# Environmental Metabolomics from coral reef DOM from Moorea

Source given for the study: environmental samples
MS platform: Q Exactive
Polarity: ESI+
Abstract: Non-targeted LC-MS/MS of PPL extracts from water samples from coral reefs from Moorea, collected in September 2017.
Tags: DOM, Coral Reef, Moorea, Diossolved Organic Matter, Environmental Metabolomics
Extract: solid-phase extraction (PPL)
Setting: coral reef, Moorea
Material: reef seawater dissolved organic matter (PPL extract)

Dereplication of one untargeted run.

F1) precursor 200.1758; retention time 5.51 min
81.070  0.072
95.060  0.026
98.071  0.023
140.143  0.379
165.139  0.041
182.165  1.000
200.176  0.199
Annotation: The ion is C10H22N3O+. (p = 1.00).
Peak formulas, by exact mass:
200.176 C10H22N3O+ precursor
182.165 C10H20N3+ (H2O lost)
165.139 C10H17N2+ (H2O + NH3 lost)
140.143 C9H18N+ (CH4N2O lost)
81.070 C6H9+ (C4H13N3O lost)

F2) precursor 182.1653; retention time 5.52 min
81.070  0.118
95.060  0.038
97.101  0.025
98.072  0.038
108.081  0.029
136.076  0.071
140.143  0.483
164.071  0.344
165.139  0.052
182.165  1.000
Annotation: The ion is C10H20N3+. (p = 1.00).
Peak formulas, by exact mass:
182.165 C10H20N3+ precursor
165.139 C10H17N2+ (NH3 lost)
140.143 C9H18N+ (CH2N2 lost)
108.081 C7H10N+ (C3H10N2 lost)
98.072 C4H8N3+ (C6H12 lost)
97.101 C7H13+ (C3H7N3 lost)
95.060 C5H7N2+ (C5H13N lost)
81.070 C6H9+ (C4H11N3 lost)

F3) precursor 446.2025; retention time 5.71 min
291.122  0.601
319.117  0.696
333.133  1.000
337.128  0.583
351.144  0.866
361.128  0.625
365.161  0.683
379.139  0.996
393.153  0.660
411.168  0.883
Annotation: Likely formula C20H28O10 ([M+NH4]+, ion C20H32NO10+). (p = 0.96).
Peak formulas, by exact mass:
379.139 C19H23O8+ (CH9NO2 lost)
365.161 C19H25O7+ (CH7NO3 lost)
361.128 C19H21O7+ (CH11NO3 lost)
351.144 C18H23O7+ (C2H9NO3 lost)
337.128 C17H21O7+ (C3H11NO3 lost)
333.133 C18H21O6+ (C2H11NO4 lost)
319.117 C17H19O6+ (C3H13NO4 lost)

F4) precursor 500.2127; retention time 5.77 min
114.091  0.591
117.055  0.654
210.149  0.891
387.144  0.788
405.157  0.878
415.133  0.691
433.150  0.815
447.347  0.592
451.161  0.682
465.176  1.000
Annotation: The ion is C23H34NO11+. (p = 0.99).
Peak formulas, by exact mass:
465.176 C23H29O10+ (H2O + NH3 lost)
451.161 C22H27O10+ (CH7NO lost)
433.150 C22H25O9+ (CH9NO2 lost)
387.144 C21H23O7+ (C2H11NO4 lost)
210.149 C12H20NO2+
117.055 C5H9O3+

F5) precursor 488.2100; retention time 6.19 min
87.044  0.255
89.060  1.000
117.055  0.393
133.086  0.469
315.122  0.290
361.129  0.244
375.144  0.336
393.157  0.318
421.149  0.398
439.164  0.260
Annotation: Likely formula C22H30O11 ([M+NH4]+, ion C22H34NO11+). (p = 0.93).
Peak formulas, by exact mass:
421.149 C21H25O9+ (CH9NO2 lost)
375.144 C20H23O7+ (C2H11NO4 lost)
361.129 C19H21O7+ (C3H13NO4 lost)
133.086 C6H13O3+
117.055 C5H9O3+
89.060 C4H9O2+
87.044 C4H7O2+

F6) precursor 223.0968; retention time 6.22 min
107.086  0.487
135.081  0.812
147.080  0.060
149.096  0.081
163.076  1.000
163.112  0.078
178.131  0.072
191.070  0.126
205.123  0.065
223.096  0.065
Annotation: The ion is C12H15O4+. (p = 1.00).
Peak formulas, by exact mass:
223.096 C12H15O4+ precursor
191.070 C11H11O3+ (CH4O lost)
163.076 C10H11O2+ (C2H4O2 lost)
149.096 C10H13O+ (C2H2O3 lost)
147.080 C10H11O+ (C2H4O3 lost)
135.081 C9H11O+ (C3H4O3 lost)
107.086 C8H11+ (C4H4O4 lost)

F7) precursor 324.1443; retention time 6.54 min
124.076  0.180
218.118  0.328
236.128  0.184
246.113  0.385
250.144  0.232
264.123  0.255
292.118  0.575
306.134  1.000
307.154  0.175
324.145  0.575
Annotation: Likely formula C16H21NO6 ([M+H]+, ion C16H22NO6+). (p = 0.87).
Peak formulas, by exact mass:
324.145 C16H22NO6+ precursor
306.134 C16H20NO5+ (H2O lost)
292.118 C15H18NO5+ (CH4O lost)
264.123 C14H18NO4+ (C2H4O2 lost)
250.144 C14H20NO3+ (C2H2O3 lost)
246.113 C14H16NO3+ (C2H6O3 lost)
236.128 C13H18NO3+ (C3H4O3 lost)
218.118 C13H16NO2+ (C3H6O4 lost)
124.076 C7H10NO+

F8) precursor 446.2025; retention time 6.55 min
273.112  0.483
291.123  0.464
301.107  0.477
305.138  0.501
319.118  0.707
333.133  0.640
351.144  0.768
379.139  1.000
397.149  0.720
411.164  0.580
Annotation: Likely formula C20H28O10 ([M+NH4]+, ion C20H32NO10+). (p = 0.95).
Peak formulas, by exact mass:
411.164 C20H27O9+ (H2O + NH3 lost)
397.149 C19H25O9+ (CH7NO lost)
379.139 C19H23O8+ (CH9NO2 lost)
351.144 C18H23O7+ (C2H9NO3 lost)
333.133 C18H21O6+ (C2H11NO4 lost)
319.118 C17H19O6+ (C3H13NO4 lost)
305.138 C17H21O5+ (C3H11NO5 lost)
301.107 C17H17O5+ (C3H15NO5 lost)
